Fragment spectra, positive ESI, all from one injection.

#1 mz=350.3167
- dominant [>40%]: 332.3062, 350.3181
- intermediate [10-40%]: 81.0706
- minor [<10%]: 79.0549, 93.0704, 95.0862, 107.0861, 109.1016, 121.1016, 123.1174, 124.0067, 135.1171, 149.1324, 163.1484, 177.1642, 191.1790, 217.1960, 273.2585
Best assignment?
C21H40N3O+; most likely C21H39N3O as [M+H]+. No structure assigned. Class: Prenol lipids. It comes off at 9.4 min.
Annotated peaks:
  79.0549 = C6H7+
  81.0706 = C6H9+
  95.0862 = C7H11+
  109.1016 = C8H13+
  123.1174 = C9H15+
  135.1171 = C10H15+
  149.1324 = C11H17+
  163.1484 = C12H19+ (loss of C9H21N3O)
  191.1790 = C14H23+ (loss of C7H17N3O)
  217.1960 = C16H25+ (loss of C5H15N3O)
  332.3062 = C21H38N3+ (loss of H2O)
  350.3181 = C21H40N3O+ (precursor)

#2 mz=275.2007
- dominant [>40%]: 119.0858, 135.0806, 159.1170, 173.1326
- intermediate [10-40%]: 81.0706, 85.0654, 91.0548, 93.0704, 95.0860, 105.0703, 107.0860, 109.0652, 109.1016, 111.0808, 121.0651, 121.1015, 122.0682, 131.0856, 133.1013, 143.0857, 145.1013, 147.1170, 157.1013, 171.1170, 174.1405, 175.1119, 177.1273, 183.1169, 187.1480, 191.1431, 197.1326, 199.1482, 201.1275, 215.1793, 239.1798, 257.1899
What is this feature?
Composition C18H27O2+; not identified further. Class: Prenol lipids. It comes off at 9.5 min.
Annotated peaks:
  81.0706 = C6H9+ (loss of C12H18O2)
  85.0654 = C5H9O+ (loss of C13H18O)
  91.0548 = C7H7+ (loss of C11H20O2)
  93.0704 = C7H9+ (loss of C11H18O2)
  95.0860 = C7H11+ (loss of C11H16O2)
  105.0703 = C8H9+ (loss of C10H18O2)
  107.0860 = C8H11+ (loss of C10H16O2)
  109.0652 = C7H9O+ (loss of C11H18O)
  109.1016 = C8H13+ (loss of C10H14O2)
  111.0808 = C7H11O+ (loss of C11H16O)
  119.0858 = C9H11+ (loss of C9H16O2)
  121.0651 = C8H9O+ (loss of C10H18O)
  121.1015 = C9H13+ (loss of C9H14O2)
  131.0856 = C10H11+ (loss of C8H16O2)
  133.1013 = C10H13+ (loss of C8H14O2)
  135.0806 = C9H11O+ (loss of C9H16O)
  143.0857 = C11H11+ (loss of C7H16O2)
  145.1013 = C11H13+ (loss of C7H14O2)
  147.1170 = C11H15+ (loss of C7H12O2)
  157.1013 = C12H13+ (loss of C6H14O2)
  159.1170 = C12H15+ (loss of C6H12O2)
  171.1170 = C13H15+ (loss of C5H12O2)
  173.1326 = C13H17+ (loss of C5H10O2)
  174.1405 = C13H18+•
  175.1119 = C12H15O+ (loss of C6H12O)
  177.1273 = C12H17O+ (loss of C6H10O)
  187.1480 = C14H19+ (loss of C4H8O2)
  191.1431 = C13H19O+ (loss of C5H8O)
  197.1326 = C15H17+ (loss of C3H10O2)
  199.1482 = C15H19+ (loss of C3H8O2)
  201.1275 = C14H17O+ (loss of C4H10O)
  215.1793 = C16H23+ (loss of C2H4O2)
  239.1798 = C18H23+ (loss of 2 H2O)
  257.1899 = C18H25O+ (loss of H2O)

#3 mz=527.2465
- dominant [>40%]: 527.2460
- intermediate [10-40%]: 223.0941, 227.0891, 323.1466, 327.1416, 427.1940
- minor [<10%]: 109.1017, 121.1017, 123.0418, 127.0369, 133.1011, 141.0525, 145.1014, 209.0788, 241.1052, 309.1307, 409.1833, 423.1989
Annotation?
C24H40NaO11+; most likely C24H40O11 as [M+Na]+. No structure assigned. It comes off at 9.4 min.
Annotated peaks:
  123.0418 = C5H8NaO2+
  209.0788 = C9H14NaO4+
  223.0941 = C10H16NaO4+
  227.0891 = C9H16NaO5+
  241.1052 = C10H18NaO5+
  309.1307 = C14H22NaO6+
  323.1466 = C15H24NaO6+
  327.1416 = C14H24NaO7+
  409.1833 = C19H30NaO8+ (loss of C5H10O3)
  423.1989 = C20H32NaO8+ (loss of C4H8O3)
  427.1940 = C19H32NaO9+ (loss of C5H8O2)
  527.2460 = C24H40NaO11+ (precursor)

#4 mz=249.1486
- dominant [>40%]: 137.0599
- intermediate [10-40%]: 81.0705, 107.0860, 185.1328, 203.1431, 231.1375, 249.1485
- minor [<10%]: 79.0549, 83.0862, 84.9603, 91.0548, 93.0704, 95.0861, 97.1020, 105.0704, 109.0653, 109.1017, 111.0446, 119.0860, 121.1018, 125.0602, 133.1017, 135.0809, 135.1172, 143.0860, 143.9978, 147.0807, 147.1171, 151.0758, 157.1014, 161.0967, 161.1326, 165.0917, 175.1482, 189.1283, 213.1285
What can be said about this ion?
Composition C15H21O3+; not identified further. It comes off at 9.2 min.
Annotated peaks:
  79.0549 = C6H7+ (loss of C9H14O3)
  81.0705 = C6H9+ (loss of C9H12O3)
  83.0862 = C6H11+ (loss of C9H10O3)
  91.0548 = C7H7+ (loss of C8H14O3)
  93.0704 = C7H9+ (loss of C8H12O3)
  95.0861 = C7H11+ (loss of C8H10O3)
  97.1020 = C7H13+ (loss of C8H8O3)
  105.0704 = C8H9+ (loss of C7H12O3)
  107.0860 = C8H11+ (loss of C7H10O3)
  109.0653 = C7H9O+ (loss of C8H12O2)
  109.1017 = C8H13+ (loss of C7H8O3)
  111.0446 = C6H7O2+ (loss of C9H14O)
  119.0860 = C9H11+ (loss of C6H10O3)
  125.0602 = C7H9O2+ (loss of C8H12O)
  133.1017 = C10H13+ (loss of C5H8O3)
  135.0809 = C9H11O+ (loss of C6H10O2)
  137.0599 = C8H9O2+ (loss of C7H12O)
  147.0807 = C10H11O+ (loss of C5H10O2)
  147.1171 = C11H15+ (loss of C4H6O3)
  151.0758 = C9H11O2+ (loss of C6H10O)
  157.1014 = C12H13+ (loss of C3H8O3)
  161.0967 = C11H13O+ (loss of C4H8O2)
  165.0917 = C10H13O2+ (loss of C5H8O)
  175.1482 = C13H19+ (loss of C2H2O3)
  185.1328 = C14H17+ (loss of CH2O2 + H2O)
  189.1283 = C13H17O+ (loss of C2H4O2)
  203.1431 = C14H19O+ (loss of CH2O2)
  213.1285 = C15H17O+ (loss of 2 H2O)
  231.1375 = C15H19O2+ (loss of H2O)
  249.1485 = C15H21O3+ (precursor)

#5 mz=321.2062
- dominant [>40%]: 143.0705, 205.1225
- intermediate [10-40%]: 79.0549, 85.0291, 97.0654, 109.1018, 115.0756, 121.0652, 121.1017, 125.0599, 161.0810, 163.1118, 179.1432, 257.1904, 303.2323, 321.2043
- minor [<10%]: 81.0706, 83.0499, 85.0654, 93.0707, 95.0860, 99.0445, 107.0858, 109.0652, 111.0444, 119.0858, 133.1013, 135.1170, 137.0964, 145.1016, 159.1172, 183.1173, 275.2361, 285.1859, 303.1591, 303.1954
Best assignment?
C19H29O4+; most likely C19H28O4 as [M+H]+. No structure assigned. It comes off at 9.4 min.
Annotated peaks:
  79.0549 = C6H7+
  81.0706 = C6H9+
  83.0499 = C5H7O+
  85.0291 = C4H5O2+
  85.0654 = C5H9O+
  93.0707 = C7H9+
  95.0860 = C7H11+
  97.0654 = C6H9O+
  99.0445 = C5H7O2+
  107.0858 = C8H11+
  109.0652 = C7H9O+
  109.1018 = C8H13+
  111.0444 = C6H7O2+
  115.0756 = C6H11O2+
  119.0858 = C9H11+
  121.0652 = C8H9O+
  121.1017 = C9H13+
  125.0599 = C7H9O2+ (loss of C12H20O2)
  133.1013 = C10H13+ (loss of C9H16O4)
  135.1170 = C10H15+ (loss of C9H14O4)
  137.0964 = C9H13O+ (loss of C10H16O3)
  143.0705 = C7H11O3+ (loss of C12H18O)
  145.1016 = C11H13+ (loss of C8H16O4)
  159.1172 = C12H15+ (loss of C7H14O4)
  161.0810 = C7H13O4+ (loss of C12H16)
  163.1118 = C11H15O+ (loss of C8H14O3)
  179.1432 = C12H19O+ (loss of C7H10O3)
  205.1225 = C13H17O2+ (loss of C6H12O2)
  257.1904 = C18H25O+ (loss of CH2O2 + H2O)
  285.1859 = C19H25O2+ (loss of 2 H2O)
  303.1954 = C19H27O3+ (loss of H2O)
  321.2043 = C19H29O4+ (precursor)

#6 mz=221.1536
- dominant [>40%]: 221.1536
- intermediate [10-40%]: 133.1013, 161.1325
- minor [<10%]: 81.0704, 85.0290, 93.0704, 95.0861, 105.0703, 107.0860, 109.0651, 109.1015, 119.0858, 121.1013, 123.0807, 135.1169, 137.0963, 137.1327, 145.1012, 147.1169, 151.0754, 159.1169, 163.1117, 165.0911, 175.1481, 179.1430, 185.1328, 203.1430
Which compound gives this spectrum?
Composition C14H21O2+; not identified further. It comes off at 9.6 min.
Annotated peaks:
  81.0704 = C6H9+ (loss of C8H12O2)
  85.0290 = C4H5O2+ (loss of C10H16)
  93.0704 = C7H9+ (loss of C7H12O2)
  95.0861 = C7H11+ (loss of C7H10O2)
  105.0703 = C8H9+ (loss of C6H12O2)
  107.0860 = C8H11+ (loss of C6H10O2)
  109.0651 = C7H9O+ (loss of C7H12O)
  109.1015 = C8H13+ (loss of C6H8O2)
  119.0858 = C9H11+ (loss of C5H10O2)
  121.1013 = C9H13+ (loss of C5H8O2)
  123.0807 = C8H11O+ (loss of C6H10O)
  133.1013 = C10H13+ (loss of C4H8O2)
  135.1169 = C10H15+ (loss of C4H6O2)
  145.1012 = C11H13+ (loss of C3H8O2)
  151.0754 = C9H11O2+ (loss of C5H10)
  159.1169 = C12H15+ (loss of C2H6O2)
  161.1325 = C12H17+ (loss of C2H4O2)
  163.1117 = C11H15O+ (loss of C3H6O)
  165.0911 = C10H13O2+ (loss of C4H8)
  175.1481 = C13H19+ (loss of CH2O2)
  179.1430 = C12H19O+ (loss of C2H2O)
  185.1328 = C14H17+ (loss of 2 H2O)
  203.1430 = C14H19O+ (loss of H2O)
  221.1536 = C14H21O2+ (precursor)

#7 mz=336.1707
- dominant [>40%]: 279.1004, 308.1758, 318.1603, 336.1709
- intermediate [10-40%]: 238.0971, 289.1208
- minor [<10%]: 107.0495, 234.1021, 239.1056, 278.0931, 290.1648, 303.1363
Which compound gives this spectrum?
C20H22N3O2+; most likely C20H21N3O2 as [M+H]+. No structure assigned. It comes off at 9.4 min.
Annotated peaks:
  238.0971 = C14H12N3O+ (loss of C6H10O)
  279.1004 = C16H13N3O2+•
  289.1208 = C18H15N3O+•
  308.1758 = C19H22N3O+ (loss of CO)
  318.1603 = C20H20N3O+ (loss of H2O)
  336.1709 = C20H22N3O2+ (precursor)

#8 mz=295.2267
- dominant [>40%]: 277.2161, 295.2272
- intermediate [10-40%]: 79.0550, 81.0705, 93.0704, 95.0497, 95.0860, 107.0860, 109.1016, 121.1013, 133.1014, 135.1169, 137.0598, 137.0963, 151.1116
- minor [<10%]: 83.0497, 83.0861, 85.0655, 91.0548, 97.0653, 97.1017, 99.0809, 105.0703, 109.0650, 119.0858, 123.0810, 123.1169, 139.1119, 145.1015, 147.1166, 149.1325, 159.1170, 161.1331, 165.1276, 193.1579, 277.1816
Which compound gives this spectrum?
Composition C18H31O3+; not identified further. It comes off at 10.0 min.
Annotated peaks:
  79.0550 = C6H7+
  81.0705 = C6H9+
  83.0497 = C5H7O+
  83.0861 = C6H11+
  85.0655 = C5H9O+
  91.0548 = C7H7+
  93.0704 = C7H9+
  95.0497 = C6H7O+
  95.0860 = C7H11+
  97.0653 = C6H9O+ (loss of C12H22O2)
  97.1017 = C7H13+ (loss of C11H18O3)
  99.0809 = C6H11O+ (loss of C12H20O2)
  105.0703 = C8H9+ (loss of C10H22O3)
  107.0860 = C8H11+ (loss of C10H20O3)
  109.0650 = C7H9O+ (loss of C11H22O2)
  109.1016 = C8H13+ (loss of C10H18O3)
  119.0858 = C9H11+ (loss of C9H20O3)
  121.1013 = C9H13+ (loss of C9H18O3)
  123.0810 = C8H11O+ (loss of C10H20O2)
  123.1169 = C9H15+ (loss of C9H16O3)
  133.1014 = C10H13+ (loss of C8H18O3)
  135.1169 = C10H15+ (loss of C8H16O3)
  137.0598 = C8H9O2+ (loss of C10H22O)
  137.0963 = C9H13O+ (loss of C9H18O2)
  139.1119 = C9H15O+ (loss of C9H16O2)
  145.1015 = C11H13+ (loss of C7H18O3)
  147.1166 = C11H15+ (loss of C7H16O3)
  149.1325 = C11H17+ (loss of C7H14O3)
  151.1116 = C10H15O+ (loss of C8H16O2)
  159.1170 = C12H15+ (loss of C6H16O3)
  161.1331 = C12H17+ (loss of C6H14O3)
  165.1276 = C11H17O+ (loss of C7H14O2)
  277.2161 = C18H29O2+ (loss of H2O)
  295.2272 = C18H31O3+ (precursor)

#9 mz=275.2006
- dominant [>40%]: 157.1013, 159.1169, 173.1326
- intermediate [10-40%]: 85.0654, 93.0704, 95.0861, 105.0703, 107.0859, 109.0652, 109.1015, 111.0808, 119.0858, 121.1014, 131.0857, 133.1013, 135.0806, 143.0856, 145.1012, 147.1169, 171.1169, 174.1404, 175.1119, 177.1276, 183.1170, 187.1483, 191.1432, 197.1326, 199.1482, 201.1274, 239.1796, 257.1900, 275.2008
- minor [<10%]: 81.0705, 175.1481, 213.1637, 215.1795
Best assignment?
Composition C18H27O2+; not identified further. Class: Prenol lipids. It comes off at 9.4 min.
Annotated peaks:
  81.0705 = C6H9+ (loss of C12H18O2)
  85.0654 = C5H9O+ (loss of C13H18O)
  93.0704 = C7H9+ (loss of C11H18O2)
  95.0861 = C7H11+ (loss of C11H16O2)
  105.0703 = C8H9+ (loss of C10H18O2)
  107.0859 = C8H11+ (loss of C10H16O2)
  109.0652 = C7H9O+ (loss of C11H18O)
  109.1015 = C8H13+ (loss of C10H14O2)
  111.0808 = C7H11O+ (loss of C11H16O)
  119.0858 = C9H11+ (loss of C9H16O2)
  121.1014 = C9H13+ (loss of C9H14O2)
  131.0857 = C10H11+ (loss of C8H16O2)
  133.1013 = C10H13+ (loss of C8H14O2)
  135.0806 = C9H11O+ (loss of C9H16O)
  143.0856 = C11H11+ (loss of C7H16O2)
  145.1012 = C11H13+ (loss of C7H14O2)
  147.1169 = C11H15+ (loss of C7H12O2)
  157.1013 = C12H13+ (loss of C6H14O2)
  159.1169 = C12H15+ (loss of C6H12O2)
  171.1169 = C13H15+ (loss of C5H12O2)
  173.1326 = C13H17+ (loss of C5H10O2)
  174.1404 = C13H18+•
  175.1119 = C12H15O+ (loss of C6H12O)
  175.1481 = C13H19+ (loss of C5H8O2)
  177.1276 = C12H17O+ (loss of C6H10O)
  187.1483 = C14H19+ (loss of C4H8O2)
  191.1432 = C13H19O+ (loss of C5H8O)
  197.1326 = C15H17+ (loss of C3H10O2)
  199.1482 = C15H19+ (loss of C3H8O2)
  201.1274 = C14H17O+ (loss of C4H10O)
  213.1637 = C16H21+ (loss of C2H6O2)
  215.1795 = C16H23+ (loss of C2H4O2)
  239.1796 = C18H23+ (loss of 2 H2O)
  257.1900 = C18H25O+ (loss of H2O)
  275.2008 = C18H27O2+ (precursor)

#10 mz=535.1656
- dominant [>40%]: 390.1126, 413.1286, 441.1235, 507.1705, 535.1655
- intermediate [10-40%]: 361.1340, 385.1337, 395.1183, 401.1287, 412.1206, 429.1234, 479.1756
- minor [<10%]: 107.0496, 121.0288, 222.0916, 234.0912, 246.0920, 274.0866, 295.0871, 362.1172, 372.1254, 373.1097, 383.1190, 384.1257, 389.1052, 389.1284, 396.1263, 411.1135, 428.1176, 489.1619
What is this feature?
C35H23N2O4+; most likely C35H22N2O4 as [M+H]+. No structure assigned. It comes off at 9.5 min.
Annotated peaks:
  107.0496 = C7H7O+
  121.0288 = C7H5O2+
  246.0920 = C17H12NO+
  274.0866 = C18H12NO2+
  295.0871 = C20H11N2O+
  361.1340 = C25H17N2O+ (loss of C10H6O3)
  362.1172 = C25H16NO2+ (loss of C10H7NO2)
  383.1190 = C27H15N2O+ (loss of C8H8O3)
  385.1337 = C27H17N2O+ (loss of C8H6O3)
  389.1284 = C26H17N2O2+ (loss of C9H6O2)
  390.1126 = C26H16NO3+ (loss of C9H7NO)
  395.1183 = C28H15N2O+ (loss of C7H8O3)
  401.1287 = C27H17N2O2+ (loss of C8H6O2)
  411.1135 = C28H15N2O2+ (loss of C7H8O2)
  412.1206 = C28H16N2O2+•
  413.1286 = C28H17N2O2+ (loss of C7H6O2)
  429.1234 = C28H17N2O3+ (loss of C7H6O)
  441.1235 = C29H17N2O3+ (loss of C6H6O)
  479.1756 = C33H23N2O2+ (loss of C2O2)
  507.1705 = C34H23N2O3+ (loss of CO)
  535.1655 = C35H23N2O4+ (precursor)
Possible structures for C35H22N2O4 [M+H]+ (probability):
  14% O=C1C(=Cc2ccc(O)cc2)c2[nH]c3ccccc3c2C1=C1C(=O)C(c2ccc(O)cc2)c2[nH]c3ccccc3c21 (in silico)
  86% other

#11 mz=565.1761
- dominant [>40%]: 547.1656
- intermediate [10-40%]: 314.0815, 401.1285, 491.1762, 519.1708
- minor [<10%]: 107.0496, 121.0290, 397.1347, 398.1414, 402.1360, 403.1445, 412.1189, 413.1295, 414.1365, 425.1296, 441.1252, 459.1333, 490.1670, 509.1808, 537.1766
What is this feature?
C36H25N2O5+; most likely C36H24N2O5 as [M+H]+. No structure assigned. It comes off at 9.3 min.
Annotated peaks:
  107.0496 = C7H7O+
  121.0290 = C7H5O2+
  314.0815 = C20H12NO3+
  397.1347 = C28H17N2O+ (loss of C8H8O4)
  401.1285 = C27H17N2O2+ (loss of C9H8O3)
  403.1445 = C27H19N2O2+ (loss of C9H6O3)
  413.1295 = C28H17N2O2+ (loss of C8H8O3)
  425.1296 = C29H17N2O2+ (loss of C7H8O3)
  441.1252 = C29H17N2O3+ (loss of C7H8O2)
  491.1762 = C34H23N2O2+ (loss of C2H2O3)
  519.1708 = C35H23N2O3+ (loss of CH2O2)
  547.1656 = C36H23N2O4+ (loss of H2O)
Possible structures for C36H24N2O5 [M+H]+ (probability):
  24% O=C1C(=Cc2ccc(O)cc2)c2[nH]c3ccccc3c2C1=C1C(=O)C(O)(Cc2ccc(O)cc2)c2[nH]c3ccccc3c21
  6% O=C1C(=Cc2ccc(O)cc2)c2[nH]c3ccccc3c2C1=C1C(=O)C(O)(C(O)c2ccccc2)c2[nH]c3ccccc3c21 (in silico)
  70% other

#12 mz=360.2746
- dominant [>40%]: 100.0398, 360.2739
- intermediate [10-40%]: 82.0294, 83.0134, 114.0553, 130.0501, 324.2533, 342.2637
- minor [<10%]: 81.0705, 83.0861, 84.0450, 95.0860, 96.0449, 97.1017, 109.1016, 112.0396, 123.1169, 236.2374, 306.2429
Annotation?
Composition C19H38NO5+; not identified further. It comes off at 9.4 min.
Annotated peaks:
  81.0705 = C6H9+
  82.0294 = C4H4NO+
  83.0134 = C4H3O2+
  84.0450 = C4H6NO+
  95.0860 = C7H11+
  96.0449 = C5H6NO+
  100.0398 = C4H6NO2+
  109.1016 = C8H13+
  114.0553 = C5H8NO2+
  130.0501 = C5H8NO3+
  236.2374 = C16H30N+ (loss of C3H8O5)
  306.2429 = C19H32NO2+ (loss of 3 H2O)
  324.2533 = C19H34NO3+ (loss of 2 H2O)
  342.2637 = C19H36NO4+ (loss of H2O)
  360.2739 = C19H38NO5+ (precursor)

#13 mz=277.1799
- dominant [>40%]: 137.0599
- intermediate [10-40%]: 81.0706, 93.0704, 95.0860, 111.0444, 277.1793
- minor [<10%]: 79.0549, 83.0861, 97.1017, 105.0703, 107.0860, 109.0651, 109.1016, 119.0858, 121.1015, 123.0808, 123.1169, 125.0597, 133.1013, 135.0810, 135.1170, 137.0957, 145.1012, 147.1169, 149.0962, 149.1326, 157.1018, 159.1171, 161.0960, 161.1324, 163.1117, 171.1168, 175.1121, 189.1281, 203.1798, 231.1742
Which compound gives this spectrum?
Composition C17H25O3+; not identified further. It comes off at 9.9 min.
Annotated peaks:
  79.0549 = C6H7+ (loss of C11H18O3)
  81.0706 = C6H9+ (loss of C11H16O3)
  83.0861 = C6H11+ (loss of C11H14O3)
  93.0704 = C7H9+ (loss of C10H16O3)
  95.0860 = C7H11+ (loss of C10H14O3)
  97.1017 = C7H13+ (loss of C10H12O3)
  105.0703 = C8H9+ (loss of C9H16O3)
  107.0860 = C8H11+ (loss of C9H14O3)
  109.0651 = C7H9O+ (loss of C10H16O2)
  109.1016 = C8H13+ (loss of C9H12O3)
  111.0444 = C6H7O2+ (loss of C11H18O)
  119.0858 = C9H11+ (loss of C8H14O3)
  121.1015 = C9H13+ (loss of C8H12O3)
  123.0808 = C8H11O+ (loss of C9H14O2)
  123.1169 = C9H15+ (loss of C8H10O3)
  133.1013 = C10H13+ (loss of C7H12O3)
  135.0810 = C9H11O+ (loss of C8H14O2)
  135.1170 = C10H15+ (loss of C7H10O3)
  137.0599 = C8H9O2+ (loss of C9H16O)
  137.0957 = C9H13O+ (loss of C8H12O2)
  145.1012 = C11H13+ (loss of C6H12O3)
  147.1169 = C11H15+ (loss of C6H10O3)
  149.0962 = C10H13O+ (loss of C7H12O2)
  149.1326 = C11H17+ (loss of C6H8O3)
  161.0960 = C11H13O+ (loss of C6H12O2)
  161.1324 = C12H17+ (loss of C5H8O3)
  163.1117 = C11H15O+ (loss of C6H10O2)
  175.1121 = C12H15O+ (loss of C5H10O2)
  203.1798 = C15H23+ (loss of C2H2O3)
  231.1742 = C16H23O+ (loss of CH2O2)
  277.1793 = C17H25O3+ (precursor)

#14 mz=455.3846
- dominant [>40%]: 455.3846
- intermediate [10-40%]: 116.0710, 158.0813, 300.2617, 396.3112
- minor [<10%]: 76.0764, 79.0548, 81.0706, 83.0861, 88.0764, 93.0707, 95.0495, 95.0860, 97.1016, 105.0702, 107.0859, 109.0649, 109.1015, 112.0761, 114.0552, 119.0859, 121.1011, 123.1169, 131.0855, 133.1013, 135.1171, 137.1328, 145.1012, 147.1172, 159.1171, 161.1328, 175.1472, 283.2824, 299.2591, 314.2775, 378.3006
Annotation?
Composition C26H51N2O4+; not identified further. Class: Carboxylic acids and derivatives. It comes off at 9.9 min.
Annotated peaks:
  81.0706 = C6H9+
  88.0764 = C4H10NO+
  93.0707 = C7H9+
  95.0860 = C7H11+
  97.1016 = C7H13+
  105.0702 = C8H9+
  107.0859 = C8H11+
  109.1015 = C8H13+
  112.0761 = C6H10NO+
  114.0552 = C5H8NO2+
  116.0710 = C5H10NO2+
  119.0859 = C9H11+
  121.1011 = C9H13+
  123.1169 = C9H15+
  133.1013 = C10H13+
  135.1171 = C10H15+
  147.1172 = C11H15+
  158.0813 = C7H12NO3+
  299.2591 = C18H35O3+ (loss of C8H16N2O)
  378.3006 = C23H40NO3+ (loss of C3H11NO)
  396.3112 = C23H42NO4+ (loss of C3H9N)
  455.3846 = C26H51N2O4+ (precursor)

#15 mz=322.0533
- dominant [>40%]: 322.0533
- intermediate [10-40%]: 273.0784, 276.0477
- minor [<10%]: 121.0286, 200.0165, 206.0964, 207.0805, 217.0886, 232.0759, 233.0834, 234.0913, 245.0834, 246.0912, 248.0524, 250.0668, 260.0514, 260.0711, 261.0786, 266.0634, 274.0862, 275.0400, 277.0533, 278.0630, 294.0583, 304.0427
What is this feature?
C18H12NO3S+; most likely C18H11NO3S as [M+H]+. No structure assigned. It comes off at 9.5 min.
Annotated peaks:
  121.0286 = C7H5O2+
  200.0165 = C11H6NOS+ (loss of C7H6O2)
  206.0964 = C15H12N+ (loss of C3O3S)
  207.0805 = C15H11O+ (loss of C3HNO2S)
  217.0886 = C16H11N+•
  232.0759 = C16H10NO+ (loss of C2H2O2S)
  233.0834 = C16H11NO+•
  234.0913 = C16H12NO+ (loss of C2O2S)
  245.0834 = C17H11NO+•
  246.0912 = C17H12NO+ (loss of CO2S)
  260.0711 = C17H10NO2+ (loss of CH2OS)
  261.0786 = C17H11NO2+•
  266.0634 = C16H12NOS+ (loss of C2O2)
  273.0784 = C18H11NO2+•
  274.0862 = C18H12NO2+ (loss of OS)
  276.0477 = C17H10NOS+ (loss of CH2O2)
  294.0583 = C17H12NO2S+ (loss of CO)
  304.0427 = C18H10NO2S+ (loss of H2O)
  322.0533 = C18H12NO3S+ (precursor)

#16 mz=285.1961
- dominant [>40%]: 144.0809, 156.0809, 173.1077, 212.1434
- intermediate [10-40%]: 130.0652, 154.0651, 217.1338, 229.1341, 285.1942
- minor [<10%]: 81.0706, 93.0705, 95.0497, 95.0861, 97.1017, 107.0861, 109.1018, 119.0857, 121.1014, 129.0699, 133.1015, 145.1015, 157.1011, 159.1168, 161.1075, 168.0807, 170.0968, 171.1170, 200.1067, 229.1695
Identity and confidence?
C18H25N2O+; most likely C18H24N2O as [M+H]+. No structure assigned. Class: Indoles and derivatives. It comes off at 9.9 min.
Annotated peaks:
  81.0706 = C6H9+
  95.0861 = C7H11+ (loss of C11H14N2O)
  109.1018 = C8H13+ (loss of C10H12N2O)
  119.0857 = C9H11+ (loss of C9H14N2O)
  121.1014 = C9H13+ (loss of C9H12N2O)
  130.0652 = C9H8N+ (loss of C9H17NO)
  133.1015 = C10H13+ (loss of C8H12N2O)
  144.0809 = C10H10N+ (loss of C8H15NO)
  154.0651 = C11H8N+ (loss of C7H17NO)
  156.0809 = C11H10N+ (loss of C7H15NO)
  157.1011 = C12H13+ (loss of C6H12N2O)
  159.1168 = C12H15+ (loss of C6H10N2O)
  161.1075 = C10H13N2+ (loss of C8H12O)
  168.0807 = C12H10N+ (loss of C6H15NO)
  170.0968 = C12H12N+ (loss of C6H13NO)
  173.1077 = C11H13N2+ (loss of C7H12O)
  200.1067 = C13H14NO+ (loss of C5H11N)
  212.1434 = C15H18N+ (loss of C3H7NO)
  217.1338 = C13H17N2O+ (loss of C5H8)
  229.1341 = C14H17N2O+ (loss of C4H8)
  285.1942 = C18H25N2O+ (precursor)

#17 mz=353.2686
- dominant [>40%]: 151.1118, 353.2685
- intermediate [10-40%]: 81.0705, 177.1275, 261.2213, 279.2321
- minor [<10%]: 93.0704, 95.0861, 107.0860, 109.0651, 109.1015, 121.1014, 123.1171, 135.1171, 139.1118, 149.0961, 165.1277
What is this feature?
Composition C21H37O4+; not identified further. It comes off at 9.6 min.
Annotated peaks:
  81.0705 = C6H9+
  95.0861 = C7H11+
  107.0860 = C8H11+
  109.0651 = C7H9O+
  109.1015 = C8H13+
  121.1014 = C9H13+
  139.1118 = C9H15O+
  149.0961 = C10H13O+
  151.1118 = C10H15O+
  165.1277 = C11H17O+ (loss of C10H20O3)
  177.1275 = C12H17O+ (loss of C9H20O3)
  261.2213 = C18H29O+ (loss of C3H8O3)
  279.2321 = C18H31O2+ (loss of C3H6O2)
  353.2685 = C21H37O4+ (precursor)

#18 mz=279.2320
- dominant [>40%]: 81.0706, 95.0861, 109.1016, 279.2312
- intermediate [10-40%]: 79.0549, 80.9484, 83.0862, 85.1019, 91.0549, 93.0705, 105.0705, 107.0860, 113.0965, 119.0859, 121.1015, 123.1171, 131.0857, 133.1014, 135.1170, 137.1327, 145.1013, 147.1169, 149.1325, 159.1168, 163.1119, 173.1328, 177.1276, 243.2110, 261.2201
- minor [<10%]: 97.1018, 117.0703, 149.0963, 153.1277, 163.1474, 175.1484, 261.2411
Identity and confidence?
Composition C18H31O2+; not identified further. Class: Fatty Acyls. It comes off at 9.2 min.
Annotated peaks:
  79.0549 = C6H7+
  81.0706 = C6H9+ (loss of C12H22O2)
  83.0862 = C6H11+ (loss of C12H20O2)
  85.1019 = C6H13+ (loss of C12H18O2)
  91.0549 = C7H7+ (loss of C11H24O2)
  93.0705 = C7H9+ (loss of C11H22O2)
  95.0861 = C7H11+ (loss of C11H20O2)
  97.1018 = C7H13+ (loss of C11H18O2)
  105.0705 = C8H9+ (loss of C10H22O2)
  107.0860 = C8H11+ (loss of C10H20O2)
  109.1016 = C8H13+ (loss of C10H18O2)
  113.0965 = C7H13O+ (loss of C11H18O)
  117.0703 = C9H9+ (loss of C9H22O2)
  119.0859 = C9H11+ (loss of C9H20O2)
  121.1015 = C9H13+ (loss of C9H18O2)
  123.1171 = C9H15+ (loss of C9H16O2)
  131.0857 = C10H11+ (loss of C8H20O2)
  133.1014 = C10H13+ (loss of C8H18O2)
  135.1170 = C10H15+ (loss of C8H16O2)
  137.1327 = C10H17+ (loss of C8H14O2)
  145.1013 = C11H13+ (loss of C7H18O2)
  147.1169 = C11H15+ (loss of C7H16O2)
  149.0963 = C10H13O+ (loss of C8H18O)
  149.1325 = C11H17+ (loss of C7H14O2)
  153.1277 = C10H17O+ (loss of C8H14O)
  163.1119 = C11H15O+ (loss of C7H16O)
  175.1484 = C13H19+ (loss of C5H12O2)
  177.1276 = C12H17O+ (loss of C6H14O)
  243.2110 = C18H27+ (loss of 2 H2O)
  279.2312 = C18H31O2+ (precursor)

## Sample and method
Source given for the study: environmental samples
MS platform: Q Exactive
Preparation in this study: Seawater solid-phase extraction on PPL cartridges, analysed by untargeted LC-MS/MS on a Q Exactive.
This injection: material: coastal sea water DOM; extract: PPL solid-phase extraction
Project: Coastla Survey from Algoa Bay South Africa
